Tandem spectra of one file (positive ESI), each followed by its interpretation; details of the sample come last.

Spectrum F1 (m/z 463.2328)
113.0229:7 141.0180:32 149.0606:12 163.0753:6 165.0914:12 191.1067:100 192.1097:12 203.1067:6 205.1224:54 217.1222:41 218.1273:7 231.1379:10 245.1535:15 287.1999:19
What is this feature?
The ion is C25H35O8+. (p = 0.98). tR 5.4 min.
Peak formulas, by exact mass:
- 287.1999: C19H27O2+
- 245.1535: C16H21O2+
- 231.1379: C15H19O2+
- 217.1222: C14H17O2+
- 205.1224: C13H17O2+
- 203.1067: C13H15O2+
- 191.1067: C12H15O2+
- 165.0914: C10H13O2+
- 163.0753: C10H11O2+
- 149.0606: C9H9O2+
- 141.0180: C6H5O4+
- 113.0229: C5H5O3+

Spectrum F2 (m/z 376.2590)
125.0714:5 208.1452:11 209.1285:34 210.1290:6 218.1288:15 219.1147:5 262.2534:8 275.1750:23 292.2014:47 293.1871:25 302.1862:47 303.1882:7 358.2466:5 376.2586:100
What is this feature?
The ion is C21H34N3O3+. (p = 0.94). tR 5.5 min.
Peak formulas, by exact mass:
- 376.2586: C21H34N3O3+ precursor
- 302.1862: C17H24N3O2+ (C4H10O lost)
- 293.1871: C16H25N2O3+ (C5H9N lost)
- 292.2014: C16H26N3O2+ (C5H8O lost)
- 275.1750: C16H23N2O2+
- 262.2534: C18H32N+
- 218.1288: C12H16N3O+
- 209.1285: C11H17N2O2+
- 208.1452: C11H18N3O+
- 125.0714: C6H9N2O+

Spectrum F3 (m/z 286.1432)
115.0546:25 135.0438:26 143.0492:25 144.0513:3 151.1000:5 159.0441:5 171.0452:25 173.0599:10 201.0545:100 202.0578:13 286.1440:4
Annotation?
[M+H]+ of Piperine (C17H19NO3); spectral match. O=C(C=CC=Cc1ccc2c(c1)OCO2)N1CCCCC1. tR 5.5 min.
Peak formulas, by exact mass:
- 286.1440: C17H20NO3+ precursor
- 201.0545: C12H9O3+ (*C(=O)C=CC=Cc1ccc2c(c1)OCO2)
- 173.0599: C11H9O2+ (*C=CC=Cc1ccc2c(c1)OCO2)
- 159.0441: C10H7O2+
- 143.0492: C10H7O+
- 135.0438: C8H7O2+
- 115.0546: C9H7+

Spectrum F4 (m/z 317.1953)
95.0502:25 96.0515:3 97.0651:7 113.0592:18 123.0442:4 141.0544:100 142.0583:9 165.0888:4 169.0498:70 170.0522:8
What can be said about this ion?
Ion C16H29O6+, likely [M+H]+ of C16H28O6; structure open. (p = 0.98). tR 5.8 min.
Peak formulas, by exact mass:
- 169.0498: C8H9O4+
- 141.0544: C7H9O3+
- 123.0442: C7H7O2+
- 113.0592: C6H9O2+
- 97.0651: C6H9O+

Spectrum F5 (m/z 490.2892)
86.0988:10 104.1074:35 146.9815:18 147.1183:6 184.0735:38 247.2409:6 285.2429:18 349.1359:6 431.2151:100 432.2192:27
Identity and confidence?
[M+Na]+ of C22H46NO7P. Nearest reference: LPC 14:0; the fit is partial. tR 5.9 min.
Peak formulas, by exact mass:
- 431.2151: C19H37NaO7P+ (C3H9N lost)
- 285.2429: C17H33O3+
- 146.9815: C2H5NaO4P+
- 104.1074: C5H14NO+

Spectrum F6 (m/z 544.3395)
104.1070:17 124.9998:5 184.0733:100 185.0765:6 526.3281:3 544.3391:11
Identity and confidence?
Level 3: LPC 20:4 | C28H50NO7P | [M+H]+. Double-bond position and branching are not determined. tR 6.3 min.
Peak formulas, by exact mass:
- 544.3391: C28H51NO7P+ precursor
- 184.0733: C5H15NO4P+
- 124.9998: C2H6O4P+
- 104.1070: C5H14NO+

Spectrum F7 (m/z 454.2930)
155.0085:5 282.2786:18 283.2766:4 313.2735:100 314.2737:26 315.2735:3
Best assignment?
[M+H]+ of LPE 16:0, C21H44NO7P (rule-based lipid annotation). tR 6.4 min.
Peak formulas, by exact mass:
- 313.2735: C19H37O3+
- 282.2786: C18H36NO+

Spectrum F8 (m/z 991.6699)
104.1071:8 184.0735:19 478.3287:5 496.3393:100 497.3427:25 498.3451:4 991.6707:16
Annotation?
The ion is C48H101N2O14P2+. Likely class: Glycerophospholipids. (p = 0.98). tR 6.6 min.
Peak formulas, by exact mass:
- 991.6707: C48H101N2O14P2+ precursor
- 496.3393: C24H51NO7P+
- 478.3287: C24H49NO6P+
- 184.0735: C5H15NO4P+
- 104.1071: C5H14NO+

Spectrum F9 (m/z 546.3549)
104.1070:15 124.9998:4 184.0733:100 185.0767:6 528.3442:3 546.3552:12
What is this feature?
LPC 20:3, C28H52NO7P, [M+H]+; lysophosphatidylcholine by its class-specific fragments. The chain is known only by its carbons and double bonds. tR 6.6 min.
Peak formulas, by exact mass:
- 546.3552: C28H53NO7P+ precursor
- 184.0733: C5H15NO4P+
- 124.9998: C2H6O4P+
- 104.1070: C5H14NO+

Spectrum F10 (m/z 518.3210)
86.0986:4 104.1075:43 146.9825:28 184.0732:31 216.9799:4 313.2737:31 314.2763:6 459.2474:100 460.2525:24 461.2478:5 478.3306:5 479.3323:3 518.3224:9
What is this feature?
Level 3: C24H50NO7P | [M+Na]+ | LPC 16:0 or isomer. The spectrum gives chain length, not branching or attachment site. tR 6.6 min.
Peak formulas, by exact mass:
- 518.3224: C24H50NNaO7P+ precursor
- 459.2474: C21H41NaO7P+ (C3H9N lost)
- 313.2737: C19H37O3+
- 146.9825: C2H5NaO4P+
- 104.1075: C5H14NO+

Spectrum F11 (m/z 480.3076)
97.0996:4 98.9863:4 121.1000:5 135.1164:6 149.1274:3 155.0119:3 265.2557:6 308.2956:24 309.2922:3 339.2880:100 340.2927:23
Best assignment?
Fragments are those of a lysophosphatidylethanolamine. Mass fits LPE 18:1, C23H46NO7P, as [M+H]+. tR 6.6 min.
Peak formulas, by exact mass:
- 339.2880: C21H39O3+
- 308.2956: C20H38NO+
- 135.1164: C10H15+

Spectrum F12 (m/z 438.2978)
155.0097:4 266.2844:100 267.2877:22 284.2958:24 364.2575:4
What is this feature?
[M+H]+ of C21H44NO6P. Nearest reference: LPE O-16:1; the fit is partial. The chain is known only by its carbons and double bonds. tR 6.6 min.
Peak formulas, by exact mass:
- 284.2958: C18H38NO+
- 266.2844: C18H36N+
- 155.0097: C3H8O5P+

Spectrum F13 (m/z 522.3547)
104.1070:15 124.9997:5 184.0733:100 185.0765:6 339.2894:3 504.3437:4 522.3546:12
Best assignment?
lysophosphatidylcholine; LPC 18:1; C26H52NO7P; [M+H]+. tR 6.7 min.
Peak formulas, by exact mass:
- 522.3546: C26H53NO7P+ precursor
- 184.0733: C5H15NO4P+
- 124.9997: C2H6O4P+
- 104.1070: C5H14NO+

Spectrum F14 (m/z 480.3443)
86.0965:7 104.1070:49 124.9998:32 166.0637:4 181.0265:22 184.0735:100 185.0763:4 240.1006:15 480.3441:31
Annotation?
The ion is C24H51NO6P+. (p = 1.00). tR 6.8 min.
Peak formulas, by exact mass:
- 480.3441: C24H51NO6P+ precursor
- 240.1006: C8H19NO5P+
- 184.0735: C5H15NO4P+
- 181.0265: C5H10O5P+
- 124.9998: C2H6O4P+
- 104.1070: C5H14NO+
- 86.0965: C5H12N+

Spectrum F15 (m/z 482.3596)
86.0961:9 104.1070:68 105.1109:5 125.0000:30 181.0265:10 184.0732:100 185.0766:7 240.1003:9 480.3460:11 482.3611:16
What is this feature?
Lipid LPC O-16:0 (C24H52NO6P, [M+H]+), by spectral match. The spectrum gives chain length, not branching or attachment site. tR 6.8 min.
Peak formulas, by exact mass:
- 482.3611: C24H53NO6P+ precursor
- 184.0732: C5H15NO4P+
- 125.0000: C2H6O4P+
- 104.1070: C5H14NO+
- 86.0961: C5H12N+

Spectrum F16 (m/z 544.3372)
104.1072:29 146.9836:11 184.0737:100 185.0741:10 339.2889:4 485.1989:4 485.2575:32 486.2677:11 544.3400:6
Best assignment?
The ion is C26H52NNaO7P+. (p = 1.00). tR 6.9 min.
Peak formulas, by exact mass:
- 544.3400: C26H52NNaO7P+ precursor
- 339.2889: C21H39O3+
- 146.9836: C4H4O4P+
- 104.1072: C5H14NO+

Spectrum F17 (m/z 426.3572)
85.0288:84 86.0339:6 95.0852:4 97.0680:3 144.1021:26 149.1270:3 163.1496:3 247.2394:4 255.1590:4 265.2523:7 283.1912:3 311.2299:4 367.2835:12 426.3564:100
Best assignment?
Fragments are those of a acylcarnitine. Mass fits CAR 18:1, C25H47NO4, as [M+H]+. Double-bond position and branching are not determined. tR 6.9 min.
Peak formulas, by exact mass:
- 426.3564: C25H48NO4+ precursor
- 367.2835: C22H39O4+ (C3H9N lost)
- 265.2523: C18H33O+
- 255.1590: C14H23O4+
- 144.1021: C7H14NO2+
- 95.0852: C7H11+
- 85.0288: C4H5O2+

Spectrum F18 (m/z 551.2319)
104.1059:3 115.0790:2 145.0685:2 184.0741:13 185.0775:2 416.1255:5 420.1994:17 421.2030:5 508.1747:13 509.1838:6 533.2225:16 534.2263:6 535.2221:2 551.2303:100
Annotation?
Ion C30H28FN8O2+; neutral C30H27FN8O2, RDBE 21; structure open. tR 7.0 min.
Peak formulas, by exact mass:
- 551.2303: C30H28FN8O2+ precursor
- 533.2225: C30H26FN8O+ (H2O lost)
- 509.1838: C27H22FN8O2+ (C3H6 lost)
- 508.1747: C27H21FN8O2+•

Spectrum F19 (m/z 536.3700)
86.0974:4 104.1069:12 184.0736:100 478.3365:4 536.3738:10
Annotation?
LPC 19:1, C27H54NO7P, [M+H]+; lysophosphatidylcholine by its class-specific fragments. The chain is known only by its carbons and double bonds. tR 7.0 min.
Peak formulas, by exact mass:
- 536.3738: C27H55NO7P+ precursor
- 184.0736: C5H15NO4P+
- 104.1069: C5H14NO+

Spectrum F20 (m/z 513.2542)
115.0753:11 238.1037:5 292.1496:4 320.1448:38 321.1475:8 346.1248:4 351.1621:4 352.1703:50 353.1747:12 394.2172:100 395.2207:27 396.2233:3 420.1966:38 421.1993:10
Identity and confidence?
Ion C32H34FN2O3+, likely [M+H]+ of C32H33FN2O3; structure open. (p = 0.97). tR 7.2 min.
Peak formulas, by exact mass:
- 292.1496: C20H19FN+
- 238.1037: C16H13FN+
- 115.0753: C6H11O2+
Structure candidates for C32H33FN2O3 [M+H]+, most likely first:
- COC(=O)CCCCn1c(-c2ccc(F)cc2)c(-c2ccccc2)c(C(=O)Nc2ccccc2)c1C(C)C (in silico) 0.22
- none of these 0.78

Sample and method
Species: Homo sapiens
Acquired on: maXis
Study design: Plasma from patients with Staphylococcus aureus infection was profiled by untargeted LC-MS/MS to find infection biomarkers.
Material: plasma
Title: S aureus infection biomarkers
